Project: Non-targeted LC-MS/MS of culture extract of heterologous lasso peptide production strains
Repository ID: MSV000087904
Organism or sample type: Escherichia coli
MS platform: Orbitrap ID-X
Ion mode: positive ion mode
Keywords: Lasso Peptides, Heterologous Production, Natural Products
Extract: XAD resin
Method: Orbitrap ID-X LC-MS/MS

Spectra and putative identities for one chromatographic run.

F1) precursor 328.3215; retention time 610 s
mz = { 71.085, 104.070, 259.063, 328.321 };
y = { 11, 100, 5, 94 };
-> Composition C20H42NO2+; not identified further.
Fragment ions: 71.085 = C5H11+; 104.070 = C4H10NO2+; 328.321 = precursor
Structure candidates for C20H41NO2 [M+H]+, most likely first: carboxymethyl-hexadecyl-dimethylazanium, CCCCCCCCCCCCCCCC[N+](C)(C)CC(=O)[O-], p=0.43; none of these, p=0.57

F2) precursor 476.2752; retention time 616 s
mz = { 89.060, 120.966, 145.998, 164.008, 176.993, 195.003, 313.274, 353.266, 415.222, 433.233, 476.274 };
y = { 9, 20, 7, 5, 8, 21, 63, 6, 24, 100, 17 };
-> Lipid LPE 16:0 (C21H44NO7P, [M+Na]+), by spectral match. Class: lysophosphatidylethanolamine.
Fragment ions: 145.998 = C2H6NNaO3P+; 164.008 = C2H8NNaO4P+; 176.993 = C3H7NaO5P+; 195.003 = C3H9NaO6P+; 313.274 = C19H37O3+; 353.266 = C19H38NaO4+; 415.222 = C19H37NaO6P+ (C2H7NO lost); 433.233 = C19H39NaO7P+ (C2H5N lost); 476.274 = precursor

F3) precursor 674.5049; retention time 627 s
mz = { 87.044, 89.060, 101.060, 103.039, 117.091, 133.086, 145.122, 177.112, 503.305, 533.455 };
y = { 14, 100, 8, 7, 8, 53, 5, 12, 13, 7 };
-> Ion C33H72NO12+, likely [M+NH4]+ of C33H68O12; structure open. Class: Organooxygen compounds.
Fragment ions: 87.044 = C4H7O2+; 89.060 = C4H9O2+; 101.060 = C5H9O2+; 103.039 = C4H7O3+; 117.091 = C6H13O2+; 145.122 = C8H17O2+; 177.112 = C8H17O4+; 503.305 = C22H47O12+
Structure candidates for C33H68O12 [M+NH4]+, most likely first: CCCCCCCCCCCOCCOCCOCCOCCOCCOCCOCCOCCOCCOCCOCCO, p=0.26; CCCCCCCCCC(C)OCCOCCOCCOCCOCCOCCOCCOCCOCCOCCOCCO (in silico), p=0.04; none of these, p=0.70

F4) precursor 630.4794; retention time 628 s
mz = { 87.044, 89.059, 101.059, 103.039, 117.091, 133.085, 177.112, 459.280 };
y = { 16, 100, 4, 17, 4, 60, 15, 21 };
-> Ion C31H68NO11+, likely [M+NH4]+ of C31H64O11; structure open. Class: Organooxygen compounds.
Fragment ions: 87.044 = C4H7O2+; 89.059 = C4H9O2+; 101.059 = C5H9O2+; 103.039 = C4H7O3+; 117.091 = C6H13O2+; 177.112 = C8H17O4+; 459.280 = C20H43O11+
Structure candidates for C31H64O11 [M+NH4]+, most likely first: CCCCCCCCCCCOCCOCCOCCOCCOCCOCCOCCOCCOCCOCCO, p=0.13; CCCCCCCCCC(C)OCCOCCOCCOCCOCCOCCOCCOCCOCCOCCO (in silico), p=0.03; none of these, p=0.84

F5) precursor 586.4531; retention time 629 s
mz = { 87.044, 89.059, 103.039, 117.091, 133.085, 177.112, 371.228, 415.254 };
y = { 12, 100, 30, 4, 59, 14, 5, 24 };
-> Ion C29H64NO10+, likely [M+NH4]+ of C29H60O10; structure open. Class: Organooxygen compounds.
Fragment ions: 87.044 = C4H7O2+; 89.059 = C4H9O2+; 103.039 = C4H7O3+; 117.091 = C6H13O2+; 177.112 = C8H17O4+; 371.228 = C16H35O9+; 415.254 = C18H39O10+
Structure candidates for C29H60O10 [M+NH4]+, most likely first: CCCCCCCCCCCOCCOCCOCCOCCOCCOCCOCCOCCOCCO, p=0.17; CCCCCCCCCC(C)OCCOCCOCCOCCOCCOCCOCCOCCOCCO (in silico), p=0.05; none of these, p=0.78

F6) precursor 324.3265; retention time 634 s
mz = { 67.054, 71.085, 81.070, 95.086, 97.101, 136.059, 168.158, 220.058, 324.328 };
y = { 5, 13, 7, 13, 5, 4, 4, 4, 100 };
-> Composition C21H42NO+; not identified further.
Fragment ions: 67.054 = C5H7+; 71.085 = C5H11+; 81.070 = C6H9+; 95.086 = C7H11+; 97.101 = C7H13+; 324.328 = precursor

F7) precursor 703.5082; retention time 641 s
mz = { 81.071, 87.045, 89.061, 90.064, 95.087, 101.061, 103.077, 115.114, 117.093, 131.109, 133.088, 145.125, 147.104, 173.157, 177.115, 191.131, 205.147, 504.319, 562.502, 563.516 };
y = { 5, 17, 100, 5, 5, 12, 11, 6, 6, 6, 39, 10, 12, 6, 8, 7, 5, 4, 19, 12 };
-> No annotation.

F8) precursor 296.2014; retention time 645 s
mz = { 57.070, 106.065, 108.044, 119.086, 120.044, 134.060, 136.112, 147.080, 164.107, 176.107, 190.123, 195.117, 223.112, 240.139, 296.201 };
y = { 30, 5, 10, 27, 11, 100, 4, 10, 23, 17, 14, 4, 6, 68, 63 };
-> Composition C20H26NO+; not identified further.
Fragment ions: 57.070 = C4H9+; 106.065 = C7H8N+; 108.044 = C6H6NO+; 119.086 = C9H11+; 120.044 = C7H6NO+; 134.060 = C8H8NO+; 136.112 = C9H14N+; 147.080 = C10H11O+; 164.107 = C10H14NO+; 176.107 = C11H14NO+; 190.123 = C12H16NO+; 195.117 = C15H15+; 223.112 = C16H15O+ (C4H11N lost); 240.139 = C16H18NO+ (C4H8 lost); 296.201 = precursor

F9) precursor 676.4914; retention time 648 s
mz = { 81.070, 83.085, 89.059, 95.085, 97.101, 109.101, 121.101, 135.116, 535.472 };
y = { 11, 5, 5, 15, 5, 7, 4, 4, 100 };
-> [M+H]+ of PE 31:1, C36H70NO8P (rule-based lipid annotation).
Fragment ions: 81.070 = C6H9+; 83.085 = C6H11+; 95.085 = C7H11+; 97.101 = C7H13+; 109.101 = C8H13+; 121.101 = C9H13+; 135.116 = C10H15+; 535.472 = C34H63O4+

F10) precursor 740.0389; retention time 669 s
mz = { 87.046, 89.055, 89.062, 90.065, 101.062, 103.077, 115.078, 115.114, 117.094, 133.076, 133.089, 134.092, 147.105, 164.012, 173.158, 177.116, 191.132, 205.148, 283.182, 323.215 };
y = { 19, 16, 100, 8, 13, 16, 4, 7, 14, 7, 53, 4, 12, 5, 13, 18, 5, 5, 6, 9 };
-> Unassigned.

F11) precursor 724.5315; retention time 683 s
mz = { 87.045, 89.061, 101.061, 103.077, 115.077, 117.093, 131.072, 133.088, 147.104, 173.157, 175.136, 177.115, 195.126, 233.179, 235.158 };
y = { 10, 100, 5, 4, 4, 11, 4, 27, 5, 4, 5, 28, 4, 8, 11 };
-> Not annotated.

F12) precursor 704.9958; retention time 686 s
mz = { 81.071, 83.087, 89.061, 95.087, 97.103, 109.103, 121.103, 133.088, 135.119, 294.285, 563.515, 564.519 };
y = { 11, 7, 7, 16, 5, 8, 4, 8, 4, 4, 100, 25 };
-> Not annotated.
